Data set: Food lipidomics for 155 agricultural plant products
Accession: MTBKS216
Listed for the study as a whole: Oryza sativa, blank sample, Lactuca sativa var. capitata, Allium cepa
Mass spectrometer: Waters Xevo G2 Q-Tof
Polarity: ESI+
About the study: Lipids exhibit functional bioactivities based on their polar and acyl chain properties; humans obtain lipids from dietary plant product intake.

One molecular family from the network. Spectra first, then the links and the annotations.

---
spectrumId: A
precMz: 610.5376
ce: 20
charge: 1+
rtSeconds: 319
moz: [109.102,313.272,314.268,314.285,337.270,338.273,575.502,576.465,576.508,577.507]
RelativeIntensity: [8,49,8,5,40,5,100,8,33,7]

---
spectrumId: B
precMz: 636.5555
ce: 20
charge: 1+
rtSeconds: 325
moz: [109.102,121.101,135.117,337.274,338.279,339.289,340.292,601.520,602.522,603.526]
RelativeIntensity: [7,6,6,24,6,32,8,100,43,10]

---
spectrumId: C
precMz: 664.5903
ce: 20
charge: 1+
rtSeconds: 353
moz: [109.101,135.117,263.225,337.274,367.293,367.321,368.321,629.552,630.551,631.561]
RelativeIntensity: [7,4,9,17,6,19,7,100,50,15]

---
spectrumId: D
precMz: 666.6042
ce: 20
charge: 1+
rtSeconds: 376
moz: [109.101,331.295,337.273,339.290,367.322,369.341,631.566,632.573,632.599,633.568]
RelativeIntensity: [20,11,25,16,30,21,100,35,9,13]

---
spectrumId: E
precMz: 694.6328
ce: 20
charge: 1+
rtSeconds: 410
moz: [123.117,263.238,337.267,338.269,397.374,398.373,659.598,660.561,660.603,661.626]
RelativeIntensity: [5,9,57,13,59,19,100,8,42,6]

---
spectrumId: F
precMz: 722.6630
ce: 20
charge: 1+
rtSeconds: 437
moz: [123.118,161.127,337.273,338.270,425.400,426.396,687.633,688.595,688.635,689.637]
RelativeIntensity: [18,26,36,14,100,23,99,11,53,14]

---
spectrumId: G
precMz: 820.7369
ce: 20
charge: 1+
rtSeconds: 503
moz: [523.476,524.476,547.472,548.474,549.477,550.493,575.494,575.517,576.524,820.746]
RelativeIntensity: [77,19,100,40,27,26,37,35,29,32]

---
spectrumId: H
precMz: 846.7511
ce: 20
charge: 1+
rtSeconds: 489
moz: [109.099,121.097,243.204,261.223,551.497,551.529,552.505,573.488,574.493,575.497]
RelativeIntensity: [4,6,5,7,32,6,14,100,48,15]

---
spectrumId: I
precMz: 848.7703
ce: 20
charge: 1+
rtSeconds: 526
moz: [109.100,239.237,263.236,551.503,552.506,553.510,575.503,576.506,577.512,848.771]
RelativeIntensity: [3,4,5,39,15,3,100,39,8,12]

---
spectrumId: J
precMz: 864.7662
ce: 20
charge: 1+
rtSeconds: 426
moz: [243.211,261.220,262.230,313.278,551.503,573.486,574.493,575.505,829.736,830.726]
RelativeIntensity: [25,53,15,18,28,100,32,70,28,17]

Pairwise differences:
H to I: +2.019, +H2
H to J: +18.015, +H2O
A to I: +238.233, +C16H30O
G to I: +28.033, +C2H4
A to B: +26.018, +C2H2
A to E: +84.095, +C6H12
A to F: +112.125, +C8H16
A to C: +54.053, +C4H6
A to D: +56.067, +C4H8

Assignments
H: Ion C53H100NO6+, likely [M+NH4]+ of C53H96O6; structure open. Likely class: Glycerolipids.
I: Fragment formulas: 575.503 C37H67O4+, 551.503 C35H67O4+. triacylglycerol; TG 50:2; C53H98O6; [M+NH4]+.
J: Tentative: TG 50:2;O (C53H98O7, [M+NH4]+). Sum composition; the individual chains are not resolved. Compound class: triacylglycerol.
A: Main product ions: 575.502 C37H67O4+, 314.268 C18H36NO3+, 313.272 C19H37O3+. Ion C37H72NO5+, likely [M+NH4]+ of C37H68O5; structure open. Likely class: Glycerolipids.
G: The ion is C51H98NO6+.
B: [M+NH4]+ of DG 18:1_18:2, C39H70O5 (rule-based lipid annotation).
E: Ion C43H84NO5+, likely [M+NH4]+ of C43H80O5; structure open.
F: The ion is C45H88NO5+.
C: The ion is C41H78NO5+. Likely class: Glycerolipids.
D: Fragments: 631.566 C41H75O4+, 367.322 C23H43O3+, 337.273 C21H37O3+, 109.101 C8H13+. Fragments are those of a diacylglycerol. Mass fits DG 38:2, C41H76O5, as [M+NH4]+.
